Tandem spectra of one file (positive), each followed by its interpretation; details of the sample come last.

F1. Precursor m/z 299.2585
strong (over 33%)	81.0701 [C6H9+]; 83.0857 [C6H11+]; 95.0856 [C7H11+]; 97.1013 [C7H13+]; 109.1012 [C8H13+]; 111.1169 [C8H15+]; 121.1012 [C9H13+]; 123.1167 [C9H15+]; 127.1118 [C8H15O+]; 133.1012 [C10H13+]; 245.2269 [C18H29+ (loss of 3 H2O)]; 263.2370 [C18H31O+ (loss of 2 H2O)]; 299.2584 [precursor]
medium (8 to 33%)	93.0699 [C7H9+]; 107.0853 [C8H11+]; 119.0854 [C9H11+]; 125.1325 [C9H17+]; 137.1328 [C10H17+]; 147.1171 [C11H15+]; 161.1328 [C12H17+]; 175.1483; 253.2522
Identity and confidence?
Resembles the [M+H]+ spectrum of FA 18:2 (m/z 281.2475); the precursor differs by +H2O. Ion formula C18H35O3+. Suggests water added: a hydrated form, or a less dehydrated ion of the same compound. The scaffold is a hypothesis. tR 353 s.

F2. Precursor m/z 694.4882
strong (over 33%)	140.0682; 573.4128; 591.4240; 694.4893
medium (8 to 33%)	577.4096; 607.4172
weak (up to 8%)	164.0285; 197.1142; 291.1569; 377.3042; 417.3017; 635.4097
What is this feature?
No annotation. tR 373 s.

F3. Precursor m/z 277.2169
strong (over 33%)	79.0544 [C6H7+]; 93.0700 [C7H9+]; 107.0855 [C8H11+]; 121.1011 [C9H13+]; 135.1167 [C10H15+]; 277.2166 [precursor]
medium (8 to 33%)	81.0702 [C6H9+]; 83.0858 [C6H11+]; 91.0544 [C7H7+]; 95.0856 [C7H11+]; 105.0702 [C8H9+]; 109.1011 [C8H13+]; 119.0854 [C9H11+]; 133.1015 [C10H13+]; 147.1170 [C11H15+]; 149.1322 [C11H17+]
weak (up to 8%)	129.0695 [C10H9+]; 142.8760; 261.9042
What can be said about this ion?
Ion formula C18H29O2+; adduct and structure open. tR 372 s.

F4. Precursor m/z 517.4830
strong (over 33%)	81.0700 [C6H9+]; 83.0857 [C6H11+]; 95.0856 [C7H11+]; 97.1012 [C7H13+]; 109.1012 [C8H13+]; 123.1166 [C9H15+]
medium (8 to 33%)	79.0545 [C6H7+]; 111.1169 [C8H15+]; 121.1008 [C9H13+]; 135.1169 [C10H15+]; 137.1326 [C10H17+]; 149.1327 [C11H17+]; 151.1482 [C11H19+]; 165.1640 [C12H21+]; 427.4278; 445.4408 [C31H57O+ (loss of H8O4)]; 463.4501 [C31H59O2+ (loss of 3 H2O)]; 481.4629 [C31H61O3+ (loss of 2 H2O)]
weak (up to 8%)	93.0700 [C7H9+]; 107.0854 [C8H11+]; 125.1329 [C9H17+]; 147.1144
Identity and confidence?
Likely formula C31H64O5 ([M+H]+, ion C31H65O5+). tR 356 s.

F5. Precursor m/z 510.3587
strong (over 33%)	75.0443 [C3H7O2+]; 93.0547 [C3H9O3+]
medium (8 to 33%)	85.1013 [C6H13+]; 104.1070 [C5H14NO+]; 317.3051 [C19H41O3+]; 331.3213
weak (up to 8%)	83.0858; 86.0967; 97.1011; 99.1168; 101.0232; 113.1323; 127.1479; 173.0073; 184.0734; 274.8031; 277.2083; 299.2952
Best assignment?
Precursor ion composition C32H48NO4+; no structure assigned. tR 346 s.

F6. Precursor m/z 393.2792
strong (over 33%)	81.0701 [C6H9+]; 93.0700 [C7H9+]; 95.0493 [C6H7O+]; 95.0856 [C7H11+]; 105.0700 [C8H9+]; 107.0856 [C8H11+]; 109.1014 [C8H13+]; 119.0856 [C9H11+]; 121.1013 [C9H13+]; 131.0856 [C10H11+]; 133.1012 [C10H13+]; 143.0856 [C11H11+]; 145.1013 [C11H13+]; 147.1172 [C11H15+]; 157.1013 [C12H13+]; 159.1170 [C12H15+]; 171.1169 [C13H15+]; 173.1323 [C13H17+]
medium (8 to 33%)	91.0543 [C7H7+]; 161.0965 [C11H13O+]; 169.1010 [C13H13+]; 183.1170 [C14H15+]
Best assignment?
Likely formula C27H36O2 ([M+H]+, ion C27H37O2+). Class: Prenol lipids. tR 374 s.
Candidates for C27H36O2 [M+H]+, with the chance of each: 3-hydroxy-10'-apo-alpha-carotenal, CC(C=CC=O)=CC=CC=C(C)C=CC=C(C)C=CC1C(C)=CC(O)CC1(C)C: 37%; other: 63%

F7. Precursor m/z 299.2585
strong (over 33%)	81.0701 [C6H9+]; 83.0857 [C6H11+]; 95.0856 [C7H11+]; 97.1013 [C7H13+]; 109.1013 [C8H13+]; 111.1169 [C8H15+]; 123.1169 [C9H15+]; 141.1274 [C9H17O+]; 245.2267 [C18H29+ (loss of 3 H2O)]; 263.2370 [C18H31O+ (loss of 2 H2O)]; 299.2582 [precursor]
medium (8 to 33%)	79.0544 [C6H7+]; 107.0856 [C8H11+]; 119.0854 [C9H11+]; 121.1012 [C9H13+]; 133.1013 [C10H13+]; 137.1326 [C10H17+]; 147.1169 [C11H15+]; 161.1327 [C12H17+]; 165.1272; 253.2525 [C17H33O+ (loss of CH2O2)]; 281.2479 [C18H33O2+ (loss of H2O)]
What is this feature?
Ion formula C18H35O3+; adduct and structure open. tR 358 s.

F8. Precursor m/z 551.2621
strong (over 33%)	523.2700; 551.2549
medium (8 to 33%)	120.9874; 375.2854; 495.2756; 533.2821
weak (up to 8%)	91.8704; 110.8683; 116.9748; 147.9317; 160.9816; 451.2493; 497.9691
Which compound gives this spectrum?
Unassigned. tR 371 s.

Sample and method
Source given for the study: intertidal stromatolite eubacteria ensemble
Instrument: Q Exactive
Preparation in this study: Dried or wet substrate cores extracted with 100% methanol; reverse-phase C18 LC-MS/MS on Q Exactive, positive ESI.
Sample metadata: extract: methanol (100%); time: day 2; method: C18 reverse phase, positive ESI, Q Exactive; core depth: top; material: stromatolite substrate core; setting: Middle of pool
Project: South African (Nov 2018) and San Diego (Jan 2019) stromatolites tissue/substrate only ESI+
